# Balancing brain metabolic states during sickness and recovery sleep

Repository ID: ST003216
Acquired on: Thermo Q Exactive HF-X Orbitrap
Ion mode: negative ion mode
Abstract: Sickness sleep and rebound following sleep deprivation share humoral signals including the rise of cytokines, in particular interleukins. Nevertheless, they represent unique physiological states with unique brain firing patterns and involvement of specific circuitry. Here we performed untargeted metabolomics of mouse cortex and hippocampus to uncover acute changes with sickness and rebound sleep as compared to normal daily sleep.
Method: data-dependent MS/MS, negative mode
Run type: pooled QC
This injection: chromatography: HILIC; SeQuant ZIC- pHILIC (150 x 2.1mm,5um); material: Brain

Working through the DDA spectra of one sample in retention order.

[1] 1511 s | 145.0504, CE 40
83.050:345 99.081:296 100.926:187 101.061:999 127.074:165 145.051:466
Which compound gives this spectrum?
Main product ions: 101.061 C5H9O2-, 83.050 C5H7O-. The ion is C6H9O4-. Likely class: Fatty Acyls. Confidence 1.00.

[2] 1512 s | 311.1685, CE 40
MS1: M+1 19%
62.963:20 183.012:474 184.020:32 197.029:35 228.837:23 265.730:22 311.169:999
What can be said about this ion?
Likely formula C17H28O3S ([M-H]-, ion C17H27O3S-). Confidence 0.98.
Chance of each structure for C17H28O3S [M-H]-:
4-undecan-3-ylbenzenesulfonic acid, CCCCCCCCC(CC)c1ccc(S(=O)(=O)O)cc1 (13%)
4-undecan-6-ylbenzenesulfonic acid, CCCCCC(CCCCC)c1ccc(S(=O)(=O)O)cc1 (11%)
C11-LAS, CCCCCCC(CCCC)c1ccc(S(=O)(=O)O)cc1 (7%)
4-undecan-2-ylbenzenesulfonic acid, CCCCCCCCCC(C)c1ccc(S(=O)(=O)O)cc1 (7%)
something else (62%)

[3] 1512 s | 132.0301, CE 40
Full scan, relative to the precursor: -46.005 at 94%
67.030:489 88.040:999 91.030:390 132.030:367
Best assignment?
The ion is C4H6NO4-. Confidence 1.00.

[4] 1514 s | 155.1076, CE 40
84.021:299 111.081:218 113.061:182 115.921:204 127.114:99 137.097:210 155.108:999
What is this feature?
Peaks explained: 137.097 C9H13O-, 113.061 C6H9O2-, 111.081 C7H11O-. Likely formula C9H16O2 ([M-H]-, ion C9H15O2-). Confidence 0.98.
Chance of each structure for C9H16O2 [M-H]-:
4-Hydroxynonenal, CCCCCC(O)C=CC=O (35%)
something else (65%)

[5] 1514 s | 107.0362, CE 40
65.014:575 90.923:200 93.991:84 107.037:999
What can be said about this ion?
Likely formula C4H4N4 ([M-H]-, ion C4H3N4-). Confidence 0.98.

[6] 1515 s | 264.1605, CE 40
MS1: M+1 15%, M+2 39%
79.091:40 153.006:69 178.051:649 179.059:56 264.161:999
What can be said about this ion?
Likely formula C15H23NO3 ([M-H]-, ion C15H22NO3-). Confidence 0.98.

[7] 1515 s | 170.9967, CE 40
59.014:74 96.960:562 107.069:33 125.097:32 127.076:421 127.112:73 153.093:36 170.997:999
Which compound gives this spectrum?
Fragment formulas: 96.960 HO4S-, 59.014 C2H3O2-. The ion is C3H7O6S-. Confidence 0.91.

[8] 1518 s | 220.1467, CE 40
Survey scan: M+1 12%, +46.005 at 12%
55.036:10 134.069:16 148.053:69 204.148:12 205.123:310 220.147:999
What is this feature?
No annotation.

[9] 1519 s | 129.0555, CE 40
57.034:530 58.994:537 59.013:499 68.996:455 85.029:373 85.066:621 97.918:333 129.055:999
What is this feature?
Peaks explained: 85.066 C5H9O-, 59.013 C2H3O2-, 57.034 C3H5O-. The ion is C6H9O3-. Confidence 0.98.

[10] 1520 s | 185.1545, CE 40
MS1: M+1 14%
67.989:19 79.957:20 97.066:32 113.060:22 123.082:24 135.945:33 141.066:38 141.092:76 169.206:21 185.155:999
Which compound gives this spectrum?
Fragments: 141.092 C8H13O2-, 123.082 C8H11O-, 113.060 C6H9O2-, 97.066 C6H9O-. Likely formula C11H22O2 ([M-H]-, ion C11H21O2-). Confidence 0.95.

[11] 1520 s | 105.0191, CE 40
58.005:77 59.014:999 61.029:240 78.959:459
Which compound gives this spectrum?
Peaks explained: 61.029 C2H5O2-, 59.014 C2H3O2-. The ion is C3H5O4-. Confidence 1.00.

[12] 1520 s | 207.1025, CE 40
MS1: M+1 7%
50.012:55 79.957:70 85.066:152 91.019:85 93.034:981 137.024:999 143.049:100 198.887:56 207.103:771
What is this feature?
Peaks explained: 143.049 C10H7O-, 137.024 C7H5O3-, 93.034 C6H5O-, 85.066 C5H9O-. Likely formula C12H16O3 ([M-H]-, ion C12H15O3-). Likely class: Benzene and substituted derivatives. Confidence 0.99.
Chance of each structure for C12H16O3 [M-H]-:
Isoamyl salicylate, CC(C)CCOC(=O)c1ccccc1O (35%)
Amyl salicylate, CCCCCOC(=O)c1ccccc1O (21%)
2-methylbutyl 2-hydroxybenzoate, CCC(C)COC(=O)c1ccccc1O (4%)
something else (40%)

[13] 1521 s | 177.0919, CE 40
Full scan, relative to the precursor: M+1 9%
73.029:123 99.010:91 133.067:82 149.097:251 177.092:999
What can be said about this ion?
Fragment formulas: 149.097 C10H13O-, 73.029 C3H5O2-. Likely formula C11H14O2 ([M-H]-, ion C11H13O2-). Confidence 0.97.
Chance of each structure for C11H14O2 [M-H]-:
4-tert-Butylbenzoic acid, CC(C)(C)c1ccc(C(=O)O)cc1 (12%)
3-tert-Butyl-2-hydroxybenzaldehyde, CC(C)(C)c1cccc(C=O)c1O (3%)
something else (85%)

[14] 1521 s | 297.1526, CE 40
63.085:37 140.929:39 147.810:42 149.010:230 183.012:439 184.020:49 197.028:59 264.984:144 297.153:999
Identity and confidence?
Assigned ions: 197.028 C9H9O3S-, 183.012 C8H7O3S-. The ion is C16H25O3S-. Confidence 0.97.

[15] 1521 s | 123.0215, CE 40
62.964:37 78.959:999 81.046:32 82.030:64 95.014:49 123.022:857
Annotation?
Likely formula C3H9O3P ([M-H]-, ion C3H8O3P-). Confidence 0.97.
Chance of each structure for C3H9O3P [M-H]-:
propylphosphonic acid, CCCP(=O)(O)O (28%)
propan-2-ylphosphonic acid, CC(C)P(=O)(O)O (9%)
something else (63%)

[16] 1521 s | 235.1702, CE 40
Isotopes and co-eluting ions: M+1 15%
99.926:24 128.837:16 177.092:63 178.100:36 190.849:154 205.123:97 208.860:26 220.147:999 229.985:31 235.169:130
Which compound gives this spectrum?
Peaks explained: 205.123 C13H17O2-, 177.092 C11H13O2-. Likely formula C15H24O2 ([M-H]-, ion C15H23O2-). Likely class: Phenols. Confidence 1.00.
Chance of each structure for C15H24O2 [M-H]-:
2,6-di-tert-butyl-4-methoxyphenol, COc1cc(C(C)(C)C)c(O)c(C(C)(C)C)c1 (31%)
2,5-Di-tert-butyl-4-methoxyphenol, COc1cc(C(C)(C)C)c(O)cc1C(C)(C)C (16%)
something else (53%)

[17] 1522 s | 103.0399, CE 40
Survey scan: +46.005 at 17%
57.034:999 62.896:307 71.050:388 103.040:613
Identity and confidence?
The ion is C4H7O3-. Confidence 1.00.

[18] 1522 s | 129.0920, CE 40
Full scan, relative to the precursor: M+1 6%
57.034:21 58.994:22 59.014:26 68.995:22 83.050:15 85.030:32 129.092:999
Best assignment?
Peaks explained: 85.030 C4H5O2-, 59.014 C2H3O2-, 57.034 C3H5O-. Likely formula C7H14O2 ([M-H]-, ion C7H13O2-). Confidence 0.95.

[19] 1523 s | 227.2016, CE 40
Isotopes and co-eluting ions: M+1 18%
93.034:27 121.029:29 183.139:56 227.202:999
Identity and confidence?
Likely formula C14H28O2 ([M-H]-, ion C14H27O2-). Confidence 0.96.

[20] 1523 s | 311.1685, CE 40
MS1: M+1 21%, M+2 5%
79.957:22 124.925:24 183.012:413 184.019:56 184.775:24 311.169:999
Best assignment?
Likely formula C17H28O3S ([M-H]-, ion C17H27O3S-). Likely class: Benzene and substituted derivatives. Confidence 0.98.
Chance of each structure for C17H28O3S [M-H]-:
4-undecan-3-ylbenzenesulfonic acid, CCCCCCCCC(CC)c1ccc(S(=O)(=O)O)cc1 (13%)
4-undecan-6-ylbenzenesulfonic acid, CCCCCC(CCCCC)c1ccc(S(=O)(=O)O)cc1 (11%)
C11-LAS, CCCCCCC(CCCC)c1ccc(S(=O)(=O)O)cc1 (7%)
4-undecan-2-ylbenzenesulfonic acid, CCCCCCCCCC(C)c1ccc(S(=O)(=O)O)cc1 (7%)
something else (62%)
